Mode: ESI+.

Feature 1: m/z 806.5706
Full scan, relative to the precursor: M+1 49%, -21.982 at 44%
mz:86.097 ab:71 <C5H12N+>
mz:125.000 ab:33
mz:184.074 ab:999 <C5H15NO4P+>
Annotation: Fragments are those of a phosphatidylcholine. Mass fits PC 38:6, C46H80NO8P, as [M+H]+. tR 18.3 min.

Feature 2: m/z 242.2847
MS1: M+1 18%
mz:142.159 ab:33 <C9H20N+>
mz:184.207 ab:10 <C12H26N+>
mz:186.222 ab:23 <C12H28N+>
mz:215.085 ab:18
mz:242.285 ab:999 <precursor>
Annotation: [M]+ of C16H36N: Tetrabutylammonium, CCCC[N+](CCCC)(CCCC)CCCC, or an isomer much like it. Class: Organonitrogen compounds. Estimated probability 0.90. tR 15.9 min.
Candidates for C16H36N [M]+, with the chance of each: Tetrabutylammonium, CCCC[N+](CCCC)(CCCC)CCCC 0.42; something else 0.58

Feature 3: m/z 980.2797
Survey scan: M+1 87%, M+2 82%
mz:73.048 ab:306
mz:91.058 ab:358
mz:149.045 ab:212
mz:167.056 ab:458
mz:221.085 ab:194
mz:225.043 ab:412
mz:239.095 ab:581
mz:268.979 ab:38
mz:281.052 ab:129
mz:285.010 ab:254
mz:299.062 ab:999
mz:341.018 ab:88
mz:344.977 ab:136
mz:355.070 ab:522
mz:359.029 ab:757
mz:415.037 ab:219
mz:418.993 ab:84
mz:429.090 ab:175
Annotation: No confident match or formula. tR 17.8 min.

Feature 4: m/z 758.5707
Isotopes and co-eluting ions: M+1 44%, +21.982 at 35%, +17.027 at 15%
mz:59.061 ab:59
mz:60.925 ab:53
mz:73.048 ab:47
mz:86.097 ab:59 <C5H12N+>
mz:89.061 ab:52
mz:91.058 ab:61
mz:102.128 ab:36
mz:125.000 ab:33
mz:167.055 ab:80
mz:184.074 ab:999 <C5H15NO4P+>
mz:225.042 ab:48
mz:239.095 ab:41
mz:281.051 ab:34
mz:299.062 ab:165
mz:301.684 ab:59
mz:359.027 ab:68
mz:415.040 ab:36
mz:701.244 ab:43
Annotation: [M+H]+ of PC 34:2, C42H80NO8P (rule-based lipid annotation). tR 17.7 min.

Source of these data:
Organism or sample type: Danio rerio
Acquired on: Thermo Q Exactive HF-X Orbitrap
Sample: time: 4 weeks; genotype: tango2 mutant; method: reversed phase C18, positive/negative switching, lipidomics; material: muscle; chromatography: Reversed phase; ACQUITY UPLC BEH C18 (100 x 2.1mm,1.7um)
Study: Lipidomics of Tango2 Deficient and Wildtype Zebrafish Muscle Tissue
